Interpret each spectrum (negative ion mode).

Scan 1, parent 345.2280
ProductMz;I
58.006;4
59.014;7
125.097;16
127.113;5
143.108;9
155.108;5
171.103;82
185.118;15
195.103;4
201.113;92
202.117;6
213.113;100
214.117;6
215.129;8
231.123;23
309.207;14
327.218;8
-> Likely formula C18H34O6 ([M-H]-, ion C18H33O6-). Estimated probability 0.93. CE 27.5.
Assigned peaks: 327.218 C18H31O5- | 309.207 C18H29O4- | 231.123 C11H19O5- | 215.129 C11H19O4- | 213.113 C11H17O4- | 201.113 C10H17O4- | 185.118 C10H17O3- | 171.103 C9H15O3- | 155.108 C9H15O2- | 143.108 C8H15O2- | 127.113 C8H15O- | 125.097 C8H13O- | 59.014 C2H3O2-
Chance of each structure for C18H34O6 [M-H]-: CCCCCC(O)C(O)C1OC1C(O)CCCCCCCC(=O)O: 0.18 | not listed: 0.82

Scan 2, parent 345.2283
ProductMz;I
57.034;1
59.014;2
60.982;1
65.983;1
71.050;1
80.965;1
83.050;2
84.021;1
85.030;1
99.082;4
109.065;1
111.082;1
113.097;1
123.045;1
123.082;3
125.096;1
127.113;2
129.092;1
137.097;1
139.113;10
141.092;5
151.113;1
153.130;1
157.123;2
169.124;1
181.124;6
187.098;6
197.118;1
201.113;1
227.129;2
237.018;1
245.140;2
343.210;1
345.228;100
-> Ion formula C18H33O6-; adduct and structure open. Class: Fatty Acyls. Estimated probability 1.00. CE 27.5.
Assigned peaks: 345.228 C18H33O6- precursor | 245.140 C12H21O5- | 227.129 C12H19O4- | 201.113 C10H17O4- | 197.118 C11H17O3- | 187.098 C9H15O4- | 181.124 C11H17O2- | 169.124 C10H17O2- | 157.123 C9H17O2- | 151.113 C10H15O- | 141.092 C8H13O2- | 139.113 C9H15O- | 137.097 C9H13O- | 129.092 C7H13O2- | 127.113 C8H15O- | 125.096 C8H13O- | 123.082 C8H11O- | 123.045 C7H7O2- | 113.097 C7H13O- | 111.082 C7H11O- | 109.065 C7H9O- | 99.082 C6H11O- | 85.030 C4H5O2- | 83.050 C5H7O- | 71.050 C4H7O- | 59.014 C2H3O2- | 57.034 C3H5O-

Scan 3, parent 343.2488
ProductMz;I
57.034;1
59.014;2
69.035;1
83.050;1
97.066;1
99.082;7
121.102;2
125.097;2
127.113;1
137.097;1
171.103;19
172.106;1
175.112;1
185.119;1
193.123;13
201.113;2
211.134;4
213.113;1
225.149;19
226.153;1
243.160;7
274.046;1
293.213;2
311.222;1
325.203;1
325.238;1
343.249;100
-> Likely formula C19H36O5 ([M-H]-, ion C19H35O5-). Class: Fatty Acyls. Estimated probability 0.99. CE 27.5.
Assigned peaks: 343.249 C19H35O5- precursor | 325.238 C19H33O4- | 311.222 C18H31O4- | 293.213 C18H29O3- | 243.160 C13H23O4- | 225.149 C13H21O3- | 213.113 C11H17O4- | 211.134 C12H19O3- | 201.113 C10H17O4- | 185.119 C10H17O3- | 175.112 C12H15O- | 171.103 C9H15O3- | 137.097 C9H13O- | 127.113 C8H15O- | 125.097 C8H13O- | 121.102 C9H13- | 99.082 C6H11O- | 97.066 C6H9O- | 83.050 C5H7O- | 69.035 C4H5O- | 59.014 C2H3O2- | 57.034 C3H5O-
Chance of each structure for C19H36O5 [M-H]-: 9,13-dihydroxy-12-methoxyoctadec-10-enoic acid, CCCCCC(O)C(C=CC(O)CCCCCCCC(=O)O)OC: 0.30 | 9,13-dihydroxy-10-methoxyoctadec-11-enoic acid, CCCCCC(O)C=CC(OC)C(O)CCCCCCCC(=O)O: 0.05 | 12,13-dihydroxy-11-methoxy-9-octadecenoic acid, CCCCCC(O)C(O)C(C=CCCCCCCCC(=O)O)OC: 0.04 | not listed: 0.61

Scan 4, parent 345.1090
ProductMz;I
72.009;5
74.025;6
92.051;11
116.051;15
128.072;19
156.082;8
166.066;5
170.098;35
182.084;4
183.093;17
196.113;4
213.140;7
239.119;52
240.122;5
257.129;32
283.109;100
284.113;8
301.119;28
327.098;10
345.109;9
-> Likely formula C17H18N2O6 ([M-H]-, ion C17H17N2O6-). Estimated probability 0.99. CE 27.5.
Assigned peaks: 345.109 C17H17N2O6- precursor | 327.098 C17H15N2O5- | 301.119 C16H17N2O4- | 283.109 C16H15N2O3- | 257.129 C15H17N2O2- | 239.119 C15H15N2O- | 213.140 C14H17N2- | 196.113 C14H14N- | 183.093 C12H11N2- | 170.098 C12H12N- | 166.066 C12H8N- | 156.082 C11H10N- | 128.072 C6H10NO2- | 116.051 C8H6N- | 92.051 C6H6N- | 74.025 C2H4NO2- | 72.009 C2H2NO2-

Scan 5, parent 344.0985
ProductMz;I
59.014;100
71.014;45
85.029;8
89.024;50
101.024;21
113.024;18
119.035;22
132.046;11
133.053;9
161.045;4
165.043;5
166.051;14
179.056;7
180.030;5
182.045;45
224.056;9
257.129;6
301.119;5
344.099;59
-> Likely formula C14H19NO9 ([M-H]-, ion C14H18NO9-). Estimated probability 0.99. CE 27.5.
Assigned peaks: 344.099 C14H18NO9- precursor | 224.056 C10H10NO5- | 182.045 C8H8NO4- | 180.030 C8H6NO4- | 179.056 C6H11O6- | 166.051 C8H8NO3- | 161.045 C6H9O5- | 132.046 C8H6NO- | 119.035 C4H7O4- | 113.024 C5H5O3- | 101.024 C4H5O3- | 89.024 C3H5O3- | 85.029 C4H5O2- | 71.014 C3H3O2- | 59.014 C2H3O2-

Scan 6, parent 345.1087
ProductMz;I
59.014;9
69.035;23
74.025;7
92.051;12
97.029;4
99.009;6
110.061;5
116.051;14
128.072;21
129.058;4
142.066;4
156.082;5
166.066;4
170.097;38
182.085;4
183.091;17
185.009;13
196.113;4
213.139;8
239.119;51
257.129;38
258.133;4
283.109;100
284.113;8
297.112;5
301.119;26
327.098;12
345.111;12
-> Likely formula C17H18N2O6 ([M-H]-, ion C17H17N2O6-). Estimated probability 1.00. CE 27.5.
Assigned peaks: 345.111 C17H17N2O6- precursor | 327.098 C17H15N2O5- | 301.119 C16H17N2O4- | 283.109 C16H15N2O3- | 257.129 C15H17N2O2- | 239.119 C15H15N2O- | 213.139 C14H17N2- | 196.113 C14H14N- | 185.009 C7H5O6- | 170.097 C12H12N- | 166.066 C12H8N- | 156.082 C11H10N- | 142.066 C10H8N- | 128.072 C6H10NO2- | 116.051 C8H6N- | 110.061 C6H8NO- | 99.009 C4H3O3- | 97.029 C5H5O2- | 92.051 C6H6N- | 74.025 C2H4NO2- | 69.035 C4H5O- | 59.014 C2H3O2-

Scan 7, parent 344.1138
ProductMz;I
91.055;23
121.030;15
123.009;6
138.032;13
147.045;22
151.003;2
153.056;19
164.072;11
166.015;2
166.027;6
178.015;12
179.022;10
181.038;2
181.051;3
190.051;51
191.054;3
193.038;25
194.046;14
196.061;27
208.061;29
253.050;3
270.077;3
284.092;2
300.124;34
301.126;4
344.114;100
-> Likely formula C18H19NO6 ([M-H]-, ion C18H18NO6-). Class: Carboxylic acids and derivatives. Estimated probability 1.00. CE 27.5.
Assigned peaks: 344.114 C18H18NO6- precursor | 300.124 C17H18NO4- | 284.092 C16H14NO4- | 270.077 C15H12NO4- | 253.050 C15H9O4- | 208.061 C10H10NO4- | 196.061 C9H10NO4- | 194.046 C9H8NO4- | 193.038 C9H7NO4-• | 190.051 C10H8NO3- | 181.051 C9H9O4- | 179.022 C8H5NO4-• | 166.027 C8H6O4-• | 166.015 C7H4NO4- | 164.072 C9H10NO2- | 153.056 C8H9O3- | 147.045 C9H7O2- | 138.032 C7H6O3-• | 121.030 C7H5O2- | 91.055 C7H7-
Chance of each structure for C18H19NO6 [M-H]-: COc1cc(C(=O)NC(Cc2ccccc2)C(=O)O)cc(OC)c1O (in silico): 0.21 | not listed: 0.79

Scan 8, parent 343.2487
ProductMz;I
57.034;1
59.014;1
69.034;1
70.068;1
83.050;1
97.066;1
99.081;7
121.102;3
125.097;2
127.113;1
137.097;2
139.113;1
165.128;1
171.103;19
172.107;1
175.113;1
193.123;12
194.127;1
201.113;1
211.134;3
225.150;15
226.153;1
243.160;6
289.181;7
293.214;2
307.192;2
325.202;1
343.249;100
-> Likely formula C19H36O5 ([M-H]-, ion C19H35O5-). Class: Fatty Acyls. Estimated probability 0.98. CE 27.5.
Assigned peaks: 343.249 C19H35O5- precursor | 243.160 C13H23O4- | 225.150 C13H21O3- | 211.134 C12H19O3- | 201.113 C10H17O4- | 175.113 C12H15O- | 171.103 C9H15O3- | 165.128 C11H17O- | 139.113 C9H15O- | 137.097 C9H13O- | 127.113 C8H15O- | 125.097 C8H13O- | 121.102 C9H13- | 99.081 C6H11O- | 97.066 C6H9O- | 83.050 C5H7O- | 69.034 C4H5O- | 59.014 C2H3O2- | 57.034 C3H5O-
Chance of each structure for C19H36O5 [M-H]-: 9,13-dihydroxy-12-methoxyoctadec-10-enoic acid, CCCCCC(O)C(C=CC(O)CCCCCCCC(=O)O)OC: 0.30 | 9,13-dihydroxy-10-methoxyoctadec-11-enoic acid, CCCCCC(O)C=CC(OC)C(O)CCCCCCCC(=O)O: 0.05 | 12,13-dihydroxy-11-methoxy-9-octadecenoic acid, CCCCCC(O)C(O)C(C=CCCCCCCCC(=O)O)OC: 0.04 | not listed: 0.61

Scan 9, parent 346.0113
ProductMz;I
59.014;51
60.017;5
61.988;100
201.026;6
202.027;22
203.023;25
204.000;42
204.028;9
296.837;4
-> Unassigned. CE 27.5.

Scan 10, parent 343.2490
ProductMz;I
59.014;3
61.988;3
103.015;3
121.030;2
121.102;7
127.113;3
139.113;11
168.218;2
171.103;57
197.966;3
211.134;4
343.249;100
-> Likely formula C19H36O5 ([M-H]-, ion C19H35O5-). Class: Fatty Acyls. Estimated probability 0.95. CE 27.5.
Assigned peaks: 343.249 C19H35O5- precursor | 211.134 C12H19O3- | 171.103 C9H15O3- | 139.113 C9H15O- | 127.113 C8H15O- | 121.102 C9H13- | 121.030 C7H5O2- | 59.014 C2H3O2-
Chance of each structure for C19H36O5 [M-H]-: 9,13-dihydroxy-10-methoxyoctadec-11-enoic acid, CCCCCC(O)C=CC(OC)C(O)CCCCCCCC(=O)O: 0.30 | 9,12-dihydroxy-13-methoxyoctadec-10-enoic acid, CCCCCC(OC)C(O)C=CC(O)CCCCCCCC(=O)O: 0.06 | 9,13-dihydroxy-12-methoxyoctadec-10-enoic acid, CCCCCC(O)C(C=CC(O)CCCCCCCC(=O)O)OC: 0.05 | not listed: 0.59

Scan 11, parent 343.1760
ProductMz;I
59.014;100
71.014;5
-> Ion formula C17H27O7-; adduct and structure open. Estimated probability 0.99. CE 27.5.
Assigned peaks: 71.014 C3H3O2- | 59.014 C2H3O2-

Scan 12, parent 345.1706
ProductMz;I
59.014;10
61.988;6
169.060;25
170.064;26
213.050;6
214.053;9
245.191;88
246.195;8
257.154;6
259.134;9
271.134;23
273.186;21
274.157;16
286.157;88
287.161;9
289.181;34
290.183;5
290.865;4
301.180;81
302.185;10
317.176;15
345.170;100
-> Ion formula C20H25O5-; adduct and structure open. Estimated probability 0.99. CE 27.5.
Assigned peaks: 345.170 C20H25O5- precursor | 317.176 C19H25O4- | 301.180 C19H25O3- | 289.181 C18H25O3- | 286.157 C18H22O3-• | 274.157 C17H22O3-• | 273.186 C18H25O2- | 271.134 C17H19O3- | 259.134 C16H19O3- | 257.154 C17H21O2- | 245.191 C17H25O- | 59.014 C2H3O2-

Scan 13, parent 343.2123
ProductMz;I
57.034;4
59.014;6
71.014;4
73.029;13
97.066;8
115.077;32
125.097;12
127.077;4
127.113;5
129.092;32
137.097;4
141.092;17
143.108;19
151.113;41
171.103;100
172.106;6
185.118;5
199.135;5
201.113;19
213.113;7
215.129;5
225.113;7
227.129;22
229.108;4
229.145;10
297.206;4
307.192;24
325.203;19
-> Ion formula C18H31O6-; adduct and structure open. Class: Fatty Acyls. Estimated probability 1.00. CE 27.5.
Assigned peaks: 325.203 C18H29O5- | 307.192 C18H27O4- | 229.145 C12H21O4- | 229.108 C11H17O5- | 227.129 C12H19O4- | 225.113 C12H17O4- | 215.129 C11H19O4- | 213.113 C11H17O4- | 201.113 C10H17O4- | 199.135 C11H19O3- | 185.118 C10H17O3- | 171.103 C9H15O3- | 151.113 C10H15O- | 143.108 C8H15O2- | 141.092 C8H13O2- | 137.097 C9H13O- | 129.092 C7H13O2- | 127.113 C8H15O- | 127.077 C7H11O2- | 125.097 C8H13O- | 115.077 C6H11O2- | 97.066 C6H9O- | 73.029 C3H5O2- | 71.014 C3H3O2- | 59.014 C2H3O2- | 57.034 C3H5O-

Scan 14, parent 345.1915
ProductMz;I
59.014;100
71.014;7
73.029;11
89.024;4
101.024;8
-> Ion formula C17H29O7-; adduct and structure open. Estimated probability 0.93. CE 27.5.
Assigned peaks: 101.024 C4H5O3- | 89.024 C3H5O3- | 73.029 C3H5O2- | 71.014 C3H3O2- | 59.014 C2H3O2-

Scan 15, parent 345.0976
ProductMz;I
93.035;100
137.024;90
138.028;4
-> Likely formula C18H18O7 ([M-H]-, ion C18H17O7-). Estimated probability 0.97. CE 27.5.
Assigned peaks: 137.024 C7H5O3- | 93.035 C6H5O-

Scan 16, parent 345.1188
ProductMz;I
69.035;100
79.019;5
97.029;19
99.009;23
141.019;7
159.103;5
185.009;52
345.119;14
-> Ion formula C15H21O9-; adduct and structure open. Estimated probability 1.00. CE 27.5.
Assigned peaks: 345.119 C15H21O9- precursor | 185.009 C7H5O6- | 159.103 C8H15O3- | 141.019 C6H5O4- | 99.009 C4H3O3- | 97.029 C5H5O2- | 79.019 C5H3O- | 69.035 C4H5O-

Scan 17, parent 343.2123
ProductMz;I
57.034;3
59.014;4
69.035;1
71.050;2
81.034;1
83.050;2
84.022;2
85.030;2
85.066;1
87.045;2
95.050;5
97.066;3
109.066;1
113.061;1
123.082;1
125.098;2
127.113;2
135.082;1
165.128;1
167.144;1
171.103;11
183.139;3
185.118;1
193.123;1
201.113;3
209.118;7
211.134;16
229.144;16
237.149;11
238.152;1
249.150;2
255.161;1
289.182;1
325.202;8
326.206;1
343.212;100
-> Ion formula C18H31O6-; adduct and structure open. Class: Fatty Acyls. Estimated probability 1.00. CE 27.5.
Assigned peaks: 343.212 C18H31O6- precursor | 325.202 C18H29O5- | 289.182 C18H25O3- | 255.161 C14H23O4- | 249.150 C15H21O3- | 237.149 C14H21O3- | 229.144 C12H21O4- | 211.134 C12H19O3- | 209.118 C12H17O3- | 201.113 C10H17O4- | 193.123 C12H17O2- | 185.118 C10H17O3- | 183.139 C11H19O2- | 171.103 C9H15O3- | 167.144 C11H19O- | 165.128 C11H17O- | 135.082 C9H11O- | 127.113 C8H15O- | 125.098 C8H13O- | 123.082 C8H11O- | 113.061 C6H9O2- | 109.066 C7H9O- | 97.066 C6H9O- | 95.050 C6H7O- | 87.045 C4H7O2- | 85.066 C5H9O- | 85.030 C4H5O2- | 83.050 C5H7O- | 81.034 C5H5O- | 71.050 C4H7O- | 69.035 C4H5O- | 59.014 C2H3O2- | 57.034 C3H5O-

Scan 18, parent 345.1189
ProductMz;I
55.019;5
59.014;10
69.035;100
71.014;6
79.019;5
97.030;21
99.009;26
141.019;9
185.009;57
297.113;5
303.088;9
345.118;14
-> Ion formula C15H21O9-; adduct and structure open. Estimated probability 1.00. CE 27.5.
Assigned peaks: 345.118 C15H21O9- precursor | 185.009 C7H5O6- | 141.019 C6H5O4- | 99.009 C4H3O3- | 97.030 C5H5O2- | 79.019 C5H3O- | 71.014 C3H3O2- | 69.035 C4H5O- | 59.014 C2H3O2- | 55.019 C3H3O-

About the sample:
Species named by the depositors: Stemona japonica
Acquired on: Q Exactive
Title: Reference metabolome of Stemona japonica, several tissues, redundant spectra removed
